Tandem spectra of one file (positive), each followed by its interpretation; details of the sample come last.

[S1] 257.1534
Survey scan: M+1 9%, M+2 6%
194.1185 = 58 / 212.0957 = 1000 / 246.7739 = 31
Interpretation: No confident match or formula. RT = 5.3 min Collision energy 35.

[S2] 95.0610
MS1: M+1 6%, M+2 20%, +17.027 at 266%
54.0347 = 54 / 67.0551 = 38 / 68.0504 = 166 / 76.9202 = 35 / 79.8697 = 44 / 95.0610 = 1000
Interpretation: The ion is C5H7N2+. Confidence 1.00. RT = 5.4 min Collision energy 35.
Annotated peaks: 54.0347 C3H4N+ (C2H3N lost); 68.0504 C4H6N+ (HCN lost); 95.0610 C5H7N2+ (precursor)

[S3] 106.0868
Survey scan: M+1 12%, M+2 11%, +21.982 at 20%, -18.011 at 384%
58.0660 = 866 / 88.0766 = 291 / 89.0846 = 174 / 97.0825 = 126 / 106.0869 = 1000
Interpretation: C4H12NO2+; most likely C4H11NO2 as [M+H]+. No structure assigned. Confidence 0.92. RT = 5.4 min Collision energy 35.
Structure candidates for C4H11NO2 [M+H]+, most likely first: 2-hydroxy-N,N-dimethylethanamine oxide, C[N+](C)([O-])CCO 0.49; something else 0.51
Annotated peaks: 58.0660 C3H8N+ (CH4O2 lost); 88.0766 C4H10NO+ (H2O lost); 106.0869 C4H12NO2+ (precursor)

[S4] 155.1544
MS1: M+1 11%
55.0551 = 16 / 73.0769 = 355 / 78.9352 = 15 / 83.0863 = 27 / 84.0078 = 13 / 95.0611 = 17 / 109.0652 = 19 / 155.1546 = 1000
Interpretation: The ion is C9H19N2+. Class: Organonitrogen compounds. Confidence 0.99. RT = 5.8 min Collision energy 35.
Annotated peaks: 55.0551 C4H7+ (C5H12N2 lost); 73.0769 C3H9N2+ (C6H10 lost); 83.0863 C6H11+ (C3H8N2 lost); 155.1546 C9H19N2+ (precursor)

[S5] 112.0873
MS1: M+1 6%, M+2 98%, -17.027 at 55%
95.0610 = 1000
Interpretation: C5H10N3+; most likely C5H9N3 as [M+H]+. No structure assigned. Confidence 0.99. RT = 5.9 min Collision energy 35.
Structure candidates for C5H9N3 [M+H]+, most likely first: Histamine, NCCc1c[nH]cn1 0.15; something else 0.85
Annotated peaks: 95.0610 C5H7N2+ (NH3 lost)

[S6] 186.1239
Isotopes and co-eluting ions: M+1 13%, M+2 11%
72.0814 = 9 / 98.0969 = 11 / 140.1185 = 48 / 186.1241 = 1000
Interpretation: The ion is C8H16N3O2+. Confidence 0.93. RT = 5.9 min Collision energy 35.
Annotated peaks: 72.0814 C4H10N+ (C4H6N2O2 lost); 98.0969 C6H12N+ (C2H4N2O2 lost); 140.1185 C7H14N3+ (CH2O2 lost); 186.1241 C8H16N3O2+ (precursor)

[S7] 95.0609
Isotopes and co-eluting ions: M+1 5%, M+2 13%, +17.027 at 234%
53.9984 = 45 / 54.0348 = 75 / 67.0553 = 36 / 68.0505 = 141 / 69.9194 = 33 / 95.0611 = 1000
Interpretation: The ion is C5H7N2+. Confidence 1.00. RT = 6.1 min Collision energy 35.
Annotated peaks: 54.0348 C3H4N+ (C2H3N lost); 68.0505 C4H6N+ (HCN lost); 95.0611 C5H7N2+ (precursor)

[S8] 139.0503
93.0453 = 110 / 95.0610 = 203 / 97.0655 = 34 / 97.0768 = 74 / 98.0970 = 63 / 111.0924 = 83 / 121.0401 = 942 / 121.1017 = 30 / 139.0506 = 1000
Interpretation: The ion is C6H7N2O2+. This ion alone may not settle the call. Confidence 0.94. RT = 6.2 min Collision energy 35.
Annotated peaks: 93.0453 C5H5N2+ (CH2O2 lost); 95.0610 C5H7N2+ (CO2 lost); 121.0401 C6H5N2O+ (H2O lost); 139.0506 C6H7N2O2+ (precursor)

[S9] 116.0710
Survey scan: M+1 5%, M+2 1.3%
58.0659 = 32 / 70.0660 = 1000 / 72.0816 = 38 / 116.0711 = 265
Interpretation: Proline, O=C(O)C1CCCN1; C5H9NO2, [M+H]+. No standard was run. Class: Carboxylic acids and derivatives. Confidence 0.96. RT = 6.2 min Collision energy 35.
Structure candidates for C5H9NO2 [M+H]+, most likely first: Proline, O=C(O)C1CCCN1 0.96; something else 0.04
Annotated peaks: 70.0660 C4H8N+ pyrrolinium (proline/pyrrolidine immonium); 116.0711 C5H10NO2+ (precursor)

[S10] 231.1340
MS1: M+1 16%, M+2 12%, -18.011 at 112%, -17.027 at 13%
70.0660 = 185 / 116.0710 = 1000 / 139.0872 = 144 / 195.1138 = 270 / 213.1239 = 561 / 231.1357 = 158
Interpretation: Ion formula probably C10H19N2O4+. Class: Carboxylic acids and derivatives. Confidence 0.58. RT = 6.5 min Collision energy 35.
Annotated peaks: 70.0660 C4H8N+ (C6H11NO4 lost); 116.0710 C5H10NO2+ (C5H9NO2 lost); 139.0872 C7H11N2O+ (C3H8O3 lost); 195.1138 C10H15N2O2+ (2 H2O lost); 213.1239 C10H17N2O3+ (H2O lost); 231.1357 C10H19N2O4+ (precursor)

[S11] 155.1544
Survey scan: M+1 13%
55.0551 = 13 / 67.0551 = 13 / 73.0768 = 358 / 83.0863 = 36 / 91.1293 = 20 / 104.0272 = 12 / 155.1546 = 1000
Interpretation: The ion is C9H19N2+. Class: Organonitrogen compounds. Confidence 0.99. RT = 6.5 min Collision energy 35.
Annotated peaks: 73.0768 C3H9N2+ (C6H10 lost); 83.0863 C6H11+ (C3H8N2 lost); 155.1546 C9H19N2+ (precursor)

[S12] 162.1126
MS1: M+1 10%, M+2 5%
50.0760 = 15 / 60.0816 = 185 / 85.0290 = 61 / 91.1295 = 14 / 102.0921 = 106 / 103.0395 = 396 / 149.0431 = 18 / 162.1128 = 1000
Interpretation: The ion is C7H16NO3+. Confidence 1.00. RT = 6.6 min Collision energy 35.
Annotated peaks: 60.0816 C3H10N+ (C4H6O3 lost); 85.0290 C4H5O2+ (C3H11NO lost); 102.0921 C5H12NO+ (C2H4O2 lost); 103.0395 C4H7O3+ (C3H9N lost); 162.1128 C7H16NO3+ (precursor)

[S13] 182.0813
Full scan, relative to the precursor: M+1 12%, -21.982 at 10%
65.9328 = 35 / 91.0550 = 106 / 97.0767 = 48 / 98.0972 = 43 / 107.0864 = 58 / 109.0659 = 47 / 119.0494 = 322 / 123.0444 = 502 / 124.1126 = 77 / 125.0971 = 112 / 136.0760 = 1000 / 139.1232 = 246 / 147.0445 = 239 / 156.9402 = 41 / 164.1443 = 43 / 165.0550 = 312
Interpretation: C9H11NO3, seen as [M+H]+. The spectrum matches Tyrosine, NC(Cc1ccc(O)cc1)C(=O)O (MSI level 2). Compound class: Organic acids and derivatives / Carboxylic acids and derivatives. RT = 6.7 min Collision energy 35.
Annotated peaks: 91.0550 C7H7+ (C2H5NO3 lost); 119.0494 C8H7O+ (CH5NO2 lost); 123.0444 C7H7O2+ (C2H5NO lost); 136.0760 C8H10NO+ (CH2O2 lost); 147.0445 C9H7O2+ (H2O + NH3 lost); 165.0550 C9H9O3+ (NH3 lost)

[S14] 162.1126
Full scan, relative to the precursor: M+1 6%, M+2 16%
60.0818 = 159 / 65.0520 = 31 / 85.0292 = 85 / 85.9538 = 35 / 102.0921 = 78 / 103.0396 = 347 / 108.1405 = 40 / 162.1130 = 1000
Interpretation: The ion is C7H16NO3+. Confidence 1.00. RT = 7.0 min Collision energy 35.
Annotated peaks: 60.0818 C3H10N+ (C4H6O3 lost); 85.0292 C4H5O2+ (C3H11NO lost); 102.0921 C5H12NO+ (C2H4O2 lost); 103.0396 C4H7O3+ (C3H9N lost); 162.1130 C7H16NO3+ (precursor)

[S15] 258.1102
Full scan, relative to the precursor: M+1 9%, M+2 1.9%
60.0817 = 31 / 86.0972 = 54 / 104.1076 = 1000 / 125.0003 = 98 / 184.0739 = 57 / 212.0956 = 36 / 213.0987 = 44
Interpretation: Glycero-3-phosphocholine, C8H21NO6P, [M]+, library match (level 2). SMILES C[N+](C)(C)CCOP(=O)(O)OCC(O)CO. Class: Lipids and lipid-like molecules / Glycerophospholipids. RT = 7.5 min Collision energy 35.
Annotated peaks: 60.0817 C3H10N+ (C5H11O6P lost); 86.0972 C5H12N+ (C3H9O6P lost); 104.1076 C5H14NO+ (C3H7O5P lost); 125.0003 C2H6O4P+ (C6H15NO2 lost); 184.0739 C5H15NO4P+ (C3H6O2 lost)

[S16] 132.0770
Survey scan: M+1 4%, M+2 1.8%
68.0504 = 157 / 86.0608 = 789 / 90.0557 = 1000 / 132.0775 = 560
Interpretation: C4H9N3O2, seen as [M+H]+. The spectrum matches Creatine, CN(CC(=O)O)C(=N)N (MSI level 2). Regioisomers cannot be ruled out by MS2. Compound class: Organic acids and derivatives / Carboxylic acids and derivatives. RT = 7.7 min Collision energy 35.
Annotated peaks: 90.0557 C3H8NO2+ (CH2N2 lost); 132.0775 C4H10N3O2+ (precursor)

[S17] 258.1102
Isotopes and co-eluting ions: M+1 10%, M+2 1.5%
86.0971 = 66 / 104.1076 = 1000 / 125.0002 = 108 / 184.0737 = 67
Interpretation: [M]+, C8H21NO6P, C[N+](C)(C)CCOP(=O)(O)OCC(O)CO, Glycero-3-phosphocholine [level 2]. Belongs to Lipids and lipid-like molecules / Glycerophospholipids. RT = 7.9 min Collision energy 35.
Annotated peaks: 86.0971 C5H12N+ (C3H9O6P lost); 104.1076 C5H14NO+ (C3H7O5P lost); 125.0002 C2H6O4P+ (C6H15NO2 lost); 184.0737 C5H15NO4P+ (C3H6O2 lost)

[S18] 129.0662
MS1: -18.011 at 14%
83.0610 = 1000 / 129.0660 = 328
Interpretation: The ion is C5H9N2O2+. Class: Carboxylic acids and derivatives. Confidence 0.98. RT = 8.0 min Collision energy 35.
Annotated peaks: 83.0610 C4H7N2+ (CH2O2 lost); 129.0660 C5H9N2O2+ (precursor)

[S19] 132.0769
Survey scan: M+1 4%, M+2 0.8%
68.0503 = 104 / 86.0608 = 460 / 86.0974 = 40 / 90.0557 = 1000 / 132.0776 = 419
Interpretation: [M+H]+ of Creatine (C4H9N3O2); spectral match. CN(CC(=O)O)C(=N)N. Class: Carboxylic acids and derivatives. RT = 8.1 min Collision energy 35.
Annotated peaks: 90.0557 C3H8NO2+ (CH2N2 lost); 132.0776 C4H10N3O2+ (precursor)

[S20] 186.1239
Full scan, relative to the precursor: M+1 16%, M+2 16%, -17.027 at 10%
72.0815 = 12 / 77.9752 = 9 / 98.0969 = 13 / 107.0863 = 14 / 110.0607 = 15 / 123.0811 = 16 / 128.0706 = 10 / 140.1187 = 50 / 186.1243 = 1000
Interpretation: The ion is C8H16N3O2+. Class: Carboxylic acids and derivatives. Confidence 0.93. RT = 8.1 min Collision energy 35.
Structure candidates for C8H15N3O2 [M+H]+, most likely first: CC(C)C(NC1=NCCN1)C(=O)O (in silico) 0.14; 2-(2-amino-5,6-dihydro-4H-pyrimidin-1-yl)butanoic acid, CCC(C(=O)O)N1CCCN=C1N 0.03; something else 0.83
Annotated peaks: 72.0815 C4H10N+ (C4H6N2O2 lost); 98.0969 C6H12N+ (C2H4N2O2 lost); 110.0607 C6H8NO+ (C2H8N2O lost); 128.0706 C6H10NO2+ (C2H6N2 lost); 140.1187 C7H14N3+ (CH2O2 lost); 186.1243 C8H16N3O2+ (precursor)

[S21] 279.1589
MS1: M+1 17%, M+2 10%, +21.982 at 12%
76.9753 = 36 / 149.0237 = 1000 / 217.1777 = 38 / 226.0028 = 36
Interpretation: The ion is C16H23O4+. Class: Benzene and substituted derivatives. Confidence 0.92. RT = 8.2 min Collision energy 35.
Structure candidates for C16H22O4 [M+H]+, most likely first: Dibutyl phthalate, CCCCOC(=O)c1ccccc1C(=O)OCCCC 0.30; Diisobutyl phthalate, CC(C)COC(=O)c1ccccc1C(=O)OCC(C)C 0.06; Octyl hydrogen phthalate, CCCCCCCCOC(=O)c1ccccc1C(=O)O 0.05; something else 0.59
Annotated peaks: 149.0237 C8H5O3+ (C8H18O lost)

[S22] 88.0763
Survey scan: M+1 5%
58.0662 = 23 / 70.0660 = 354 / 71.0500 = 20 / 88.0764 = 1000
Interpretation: The ion is C4H10NO+. Confidence 0.91. RT = 8.3 min Collision energy 35.
Structure candidates for C4H9NO [M+H]+, most likely first: 3-methylazetidin-2-ol, CC1CNC1O 0.10; 3-aminobut-3-en-2-ol, C=C(N)C(C)O 0.08; 2-(1-Aziridinyl)ethanol, OCCN1CC1 0.06; 2-aminobut-3-en-2-ol, C=CC(C)(N)O 0.04; something else 0.72
Annotated peaks: 58.0662 C3H8N+ (CH2O lost); 70.0660 C4H8N+ (H2O lost); 71.0500 C4H7O+ (NH3 lost); 88.0764 C4H10NO+ (precursor)

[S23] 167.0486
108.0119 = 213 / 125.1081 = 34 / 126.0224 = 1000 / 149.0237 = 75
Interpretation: The ion is C4H11N2O3S+. Class: Organic sulfonic acids and derivatives. Confidence 0.98. RT = 8.3 min Collision energy 35.
Annotated peaks: 108.0119 C2H6NO2S+ (C2H5NO lost); 126.0224 C2H8NO3S+ (C2H3N lost)

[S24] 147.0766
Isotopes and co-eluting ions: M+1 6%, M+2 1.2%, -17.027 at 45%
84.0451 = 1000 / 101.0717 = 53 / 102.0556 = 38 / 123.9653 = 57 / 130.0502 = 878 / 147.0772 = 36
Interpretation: [M+H]+ of Glutamine (C5H10N2O3); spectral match. NC(=O)CCC(N)C(=O)O Regioisomers cannot be ruled out by MS2. Class: Organic acids and derivatives > Carboxylic acids and derivatives. RT = 8.5 min Collision energy 35.
Annotated peaks: 84.0451 C4H6NO+ (CH5NO2 lost); 101.0717 C4H9N2O+ (CH2O2 lost); 102.0556 C4H8NO2+ (CH3NO lost); 130.0502 C5H8NO3+ (NH3 lost); 147.0772 C5H11N2O3+ (precursor)

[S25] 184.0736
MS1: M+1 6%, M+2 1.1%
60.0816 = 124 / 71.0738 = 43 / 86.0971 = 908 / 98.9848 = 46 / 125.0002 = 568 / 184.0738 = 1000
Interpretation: The ion is C5H15NO4P+. Confidence 1.00. RT = 8.7 min Collision energy 35.
Annotated peaks: 60.0816 C3H10N+ (C2H5O4P lost); 86.0971 C5H12N+ (H3PO4 lost); 98.9848 H4O4P+ (C5H11N lost); 125.0002 C2H6O4P+ (C3H9N lost); 184.0738 C5H15NO4P+ (precursor)

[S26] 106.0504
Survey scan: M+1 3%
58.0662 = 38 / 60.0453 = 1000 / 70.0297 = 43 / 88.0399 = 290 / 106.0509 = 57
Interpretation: SERINE, NC(CO)C(=O)O; C3H7NO3, [M+H]+. No standard was run. Class: Carboxylic acids and derivatives. Confidence 0.92. RT = 8.7 min Collision energy 35.
Structure candidates for C3H7NO3 [M+H]+, most likely first: SERINE, NC(CO)C(=O)O 0.92; something else 0.08
Annotated peaks: 60.0453 C2H6NO+ (CH2O2 lost); 70.0297 C3H4NO+ (2 H2O lost); 88.0399 C3H6NO2+ (H2O lost); 106.0509 C3H8NO3+ (precursor)

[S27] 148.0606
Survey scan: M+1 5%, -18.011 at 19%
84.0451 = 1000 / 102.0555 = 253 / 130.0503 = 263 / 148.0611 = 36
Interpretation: C5H9NO4, seen as [M+H]+. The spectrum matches glutamic acid, NC(CCC(=O)O)C(=O)O (MSI level 2). Compound class: Carboxylic acids and derivatives. RT = 8.7 min Collision energy 35.
Annotated peaks: 84.0451 C4H6NO+ (CH2O2 + H2O lost); 102.0555 C4H8NO2+ (CH2O2 lost); 130.0503 C5H8NO3+ (H2O lost); 148.0611 C5H10NO4+ (precursor)

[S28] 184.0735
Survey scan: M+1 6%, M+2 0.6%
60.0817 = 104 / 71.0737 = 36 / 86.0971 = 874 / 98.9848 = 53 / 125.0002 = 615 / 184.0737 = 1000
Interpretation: The ion is C5H15NO4P+. Confidence 1.00. RT = 9.1 min Collision energy 35.
Annotated peaks: 60.0817 C3H10N+ (C2H5O4P lost); 86.0971 C5H12N+ (H3PO4 lost); 98.9848 H4O4P+ (C5H11N lost); 125.0002 C2H6O4P+ (C3H9N lost); 184.0737 C5H15NO4P+ (precursor)

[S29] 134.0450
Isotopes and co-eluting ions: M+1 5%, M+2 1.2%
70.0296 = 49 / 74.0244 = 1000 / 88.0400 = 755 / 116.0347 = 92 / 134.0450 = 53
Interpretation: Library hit: Aspartic acid; C4H7NO4; [M+H]+; NC(CC(=O)O)C(=O)O. Class: Organic acids and derivatives / Carboxylic acids and derivatives. RT = 9.1 min Collision energy 35.
Annotated peaks: 70.0296 C3H4NO+ (CH2O2 + H2O lost); 74.0244 C2H4NO2+ (C2H4O2 lost); 88.0400 C3H6NO2+ (CH2O2 lost); 116.0347 C4H6NO3+ (H2O lost); 134.0450 C4H8NO4+ (precursor)

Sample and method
Source: Mus musculus
Mass spectrometer: Thermo Q Exactive Orbitrap
Material: primary NK cells from spleen
Treatment: IL-2 and IL-15 stimulation
Study: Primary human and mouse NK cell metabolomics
